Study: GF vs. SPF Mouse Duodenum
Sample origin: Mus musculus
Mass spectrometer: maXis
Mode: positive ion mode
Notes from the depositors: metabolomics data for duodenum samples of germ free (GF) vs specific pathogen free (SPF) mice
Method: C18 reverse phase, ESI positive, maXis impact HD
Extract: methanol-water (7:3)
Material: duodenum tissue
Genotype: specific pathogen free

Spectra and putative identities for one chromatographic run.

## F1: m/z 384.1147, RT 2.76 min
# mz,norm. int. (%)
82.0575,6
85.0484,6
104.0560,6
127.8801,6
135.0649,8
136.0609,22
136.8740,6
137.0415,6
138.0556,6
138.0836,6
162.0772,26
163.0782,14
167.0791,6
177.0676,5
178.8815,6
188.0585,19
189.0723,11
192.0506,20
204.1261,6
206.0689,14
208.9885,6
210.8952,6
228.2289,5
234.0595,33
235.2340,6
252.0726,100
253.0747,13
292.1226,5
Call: [M+H]+ of C14H17N5O8. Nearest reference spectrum S-N6-succinyladenosine, O=C(O)CC(Nc1ncnc2c1ncn2C1OC(CO)C(O)C1O)C(=O)O; the fit is partial, so an isomer is as likely.
Peak formulas, by exact mass: 162.0772 C7H8N5+ | 188.0585 C10H8N2O2+• | 192.0506 C6H10NO6+ (C8H8N4O2 lost) | 206.0689 C10H10N2O3+• | 234.0595 C6H10N4O6+• | 252.0726 C9H10N5O4+ (C5H8O4 lost)

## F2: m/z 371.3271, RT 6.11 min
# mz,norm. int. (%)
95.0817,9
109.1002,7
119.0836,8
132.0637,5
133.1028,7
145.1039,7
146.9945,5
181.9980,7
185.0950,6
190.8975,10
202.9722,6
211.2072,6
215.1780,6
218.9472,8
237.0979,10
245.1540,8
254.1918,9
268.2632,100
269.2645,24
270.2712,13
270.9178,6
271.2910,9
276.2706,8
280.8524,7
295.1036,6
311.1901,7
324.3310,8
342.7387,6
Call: Ion formula C21H43N2O3+; adduct and structure open.
Peak formulas, by exact mass: 268.2632 C17H34NO+ (C4H9NO2 lost)

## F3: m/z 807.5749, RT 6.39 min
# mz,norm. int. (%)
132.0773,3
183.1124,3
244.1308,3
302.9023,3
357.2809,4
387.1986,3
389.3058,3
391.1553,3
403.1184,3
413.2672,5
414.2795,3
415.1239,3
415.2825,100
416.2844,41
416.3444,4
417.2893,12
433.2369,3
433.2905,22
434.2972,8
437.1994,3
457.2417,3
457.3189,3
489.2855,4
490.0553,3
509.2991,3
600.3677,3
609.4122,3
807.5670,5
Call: Ion formula C48H80NaO8+; adduct and structure open. Likely class: Steroids and steroid derivatives.

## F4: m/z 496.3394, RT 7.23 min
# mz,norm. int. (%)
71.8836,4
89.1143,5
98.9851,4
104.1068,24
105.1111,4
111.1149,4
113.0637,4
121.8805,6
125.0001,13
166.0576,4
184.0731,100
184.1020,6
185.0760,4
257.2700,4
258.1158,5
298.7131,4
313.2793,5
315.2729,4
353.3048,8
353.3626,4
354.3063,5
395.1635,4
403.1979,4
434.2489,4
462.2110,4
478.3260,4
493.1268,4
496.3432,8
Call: Fragments are those of a lysophosphatidylcholine. Mass fits LPC 16:0, C24H50NO7P, as [M+H]+.
Peak formulas, by exact mass: 104.1068 C5H14NO+ | 125.0001 C2H6O4P+ | 184.0731 C5H15NO4P+ | 353.3048 C22H41O3+ (C2H10NO4P lost) | 496.3432 precursor

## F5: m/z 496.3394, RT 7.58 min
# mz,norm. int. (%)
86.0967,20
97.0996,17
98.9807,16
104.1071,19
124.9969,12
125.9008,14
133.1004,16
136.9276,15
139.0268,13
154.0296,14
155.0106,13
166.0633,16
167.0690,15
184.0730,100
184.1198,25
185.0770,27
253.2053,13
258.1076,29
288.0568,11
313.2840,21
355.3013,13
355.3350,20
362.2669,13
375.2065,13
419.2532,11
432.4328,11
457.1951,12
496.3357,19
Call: Fragments are those of a lysophosphatidylcholine. Mass fits LPC 16:0, C24H50NO7P, as [M+H]+.
Peak formulas, by exact mass: 86.0967 C5H12N+ | 104.1071 C5H14NO+ | 133.1004 C10H13+ | 139.0268 C6H5NO3+• | 155.0106 C3H8O5P+ | 166.0633 C5H13NO3P+ | 184.0730 C5H15NO4P+ | 496.3357 precursor

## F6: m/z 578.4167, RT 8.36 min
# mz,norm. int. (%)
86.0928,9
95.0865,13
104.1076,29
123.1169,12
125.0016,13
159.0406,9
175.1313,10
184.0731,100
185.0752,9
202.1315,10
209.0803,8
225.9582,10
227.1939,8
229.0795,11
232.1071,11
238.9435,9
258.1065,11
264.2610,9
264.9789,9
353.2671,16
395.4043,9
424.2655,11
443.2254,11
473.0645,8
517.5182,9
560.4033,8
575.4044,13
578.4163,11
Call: LPC 22:1, C30H60NO7P, [M+H]+; lysophosphatidylcholine by its class-specific fragments.
Peak formulas, by exact mass: 104.1076 C5H14NO+ | 123.1169 C9H15+ | 184.0731 C5H15NO4P+ | 209.0803 C11H13O4+ | 353.2671 C21H37O4+ | 578.4163 precursor

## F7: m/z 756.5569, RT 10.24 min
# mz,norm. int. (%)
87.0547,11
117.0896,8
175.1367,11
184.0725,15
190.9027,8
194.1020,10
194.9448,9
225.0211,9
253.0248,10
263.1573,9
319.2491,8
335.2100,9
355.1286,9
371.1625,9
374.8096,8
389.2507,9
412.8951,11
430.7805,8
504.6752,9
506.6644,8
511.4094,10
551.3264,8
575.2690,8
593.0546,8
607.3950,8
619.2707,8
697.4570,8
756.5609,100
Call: [M+H]+ of PC 34:3, C42H78NO8P (rule-based lipid annotation). Only the total of carbons and double bonds is known.
Peak formulas, by exact mass: 184.0725 C5H15NO4P+ | 194.1020 C7H16NO5+ | 253.0248 C11H10O5P+ | 319.2491 C17H35O5+ | 335.2100 C19H29NO4+• | 756.5609 precursor

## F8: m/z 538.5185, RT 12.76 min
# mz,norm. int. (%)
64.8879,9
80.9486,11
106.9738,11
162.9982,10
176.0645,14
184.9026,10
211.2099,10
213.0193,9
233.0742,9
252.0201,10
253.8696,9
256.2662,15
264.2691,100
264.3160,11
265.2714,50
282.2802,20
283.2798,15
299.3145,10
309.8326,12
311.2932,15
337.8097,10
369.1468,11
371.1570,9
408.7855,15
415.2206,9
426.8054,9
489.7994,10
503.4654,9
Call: ceramide; Cer 18:1;O2/16:0; C34H67NO3; [M+H]+.
Peak formulas, by exact mass: 264.2691 C18H34N+ | 282.2802 C18H36NO+ | 311.2932 C20H39O2+
